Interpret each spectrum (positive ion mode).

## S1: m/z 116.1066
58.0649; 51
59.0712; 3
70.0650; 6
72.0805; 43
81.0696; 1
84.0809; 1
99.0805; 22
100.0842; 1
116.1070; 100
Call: The ion is C6H14NO+. RT 1.4 min.
Assigned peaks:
- 116.1070: C6H14NO+ (precursor)
- 99.0805: C6H11O+ (loss of NH3)
- 72.0805: C4H10N+ (loss of C2H4O)
- 70.0650: C4H8N+ (loss of C2H6O)
- 58.0649: C3H8N+ (loss of C3H6O)
Candidates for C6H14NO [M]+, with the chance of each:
- Acetonyltrimethylammonium, CC(=O)C[N+](C)(C)C, p=0.30
- not listed, p=0.70

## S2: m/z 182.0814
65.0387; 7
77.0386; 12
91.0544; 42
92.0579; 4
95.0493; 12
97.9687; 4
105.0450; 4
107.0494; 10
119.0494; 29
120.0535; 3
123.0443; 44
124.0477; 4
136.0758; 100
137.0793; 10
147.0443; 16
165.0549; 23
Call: Level 2: Tyrosine | C9H11NO3 | [M+H]+ | NC(Cc1ccc(O)cc1)C(=O)O. RT 2.0 min.
Assigned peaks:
- 165.0549: C9H9O3+ (loss of NH3)
- 147.0443: C9H7O2+ (loss of H2O + NH3)
- 136.0758: C8H10NO+ (loss of CH2O2)
- 123.0443: C7H7O2+ (loss of C2H5NO)
- 119.0494: C8H7O+ (loss of CH5NO2)
- 107.0494: C7H7O+ (loss of C2H5NO2)
- 95.0493: C6H7O+ (loss of C3H5NO2)
- 91.0544: C7H7+ (loss of C2H5NO3)
- 77.0386: C6H5+
- 65.0387: C5H5+

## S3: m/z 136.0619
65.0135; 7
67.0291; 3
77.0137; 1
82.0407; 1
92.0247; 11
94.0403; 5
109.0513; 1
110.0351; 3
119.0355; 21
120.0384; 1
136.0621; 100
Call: Adenine, C5H5N5, [M+H]+, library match (level 2). SMILES Nc1nc[nH]c2ncnc1-2. RT 2.7 min.
Assigned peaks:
- 136.0621: C5H6N5+ (precursor)
- 119.0355: C5H3N4+ (loss of NH3)
- 109.0513: C4H5N4+ (loss of HCN)
- 94.0403: C4H4N3+ (loss of CH2N2)
- 92.0247: C4H2N3+ (loss of CH4N2)
- 82.0407: C3H4N3+ (loss of C2H2N2)
- 77.0137: C4HN2+ (loss of CH5N3)
- 67.0291: C3H3N2+ (loss of C2H3N3)
- 65.0135: C3HN2+ (loss of C2H5N3)

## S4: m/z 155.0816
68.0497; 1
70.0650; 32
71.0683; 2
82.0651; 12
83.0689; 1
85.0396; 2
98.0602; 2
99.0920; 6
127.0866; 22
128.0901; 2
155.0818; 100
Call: Cyclo-prolylglycine, O=C1NCC(=O)N2CCCC12 or a close isomer (C7H10N2O2, [M+H]+). RT 2.7 min.
Assigned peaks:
- 155.0818: C7H11N2O2+ (precursor)
- 127.0866: C6H11N2O+ (loss of CO)
- 99.0920: C5H11N2+ (loss of C2O2)
- 98.0602: C5H8NO+ (loss of C2H3NO)
- 85.0396: C3H5N2O+ (loss of C4H6O)
- 82.0651: C5H8N+ (loss of C2H3NO2)
- 70.0650: C4H8N+ (loss of C3H3NO2)
Candidates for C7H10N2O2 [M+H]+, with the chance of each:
- Cyclo-prolylglycine, O=C1NCC(=O)N2CCCC12, p=0.91
- not listed, p=0.09

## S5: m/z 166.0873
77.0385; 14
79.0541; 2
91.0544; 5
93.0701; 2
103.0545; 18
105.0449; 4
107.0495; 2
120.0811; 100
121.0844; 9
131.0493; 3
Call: [M+H]+, C9H11NO2, NC(Cc1ccccc1)C(=O)O, Phenylalanine [level 2]. RT 3.3 min.
Assigned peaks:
- 120.0811: C8H10N+ phenylalanine immonium
- 107.0495: C7H7O+ (loss of C2H5NO)
- 103.0545: C8H7+ (loss of CH5NO2)
- 93.0701: C7H9+ (loss of C2H3NO2)
- 91.0544: C7H7+ benzyl/tropylium
- 79.0541: C6H7+ (loss of C3H5NO2)
- 77.0385: C6H5+ phenyl

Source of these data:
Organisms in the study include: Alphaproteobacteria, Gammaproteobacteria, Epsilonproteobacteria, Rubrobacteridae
Instrument: maXis
Material: bacterial cells
Extract: acetone extract of biomass
Method: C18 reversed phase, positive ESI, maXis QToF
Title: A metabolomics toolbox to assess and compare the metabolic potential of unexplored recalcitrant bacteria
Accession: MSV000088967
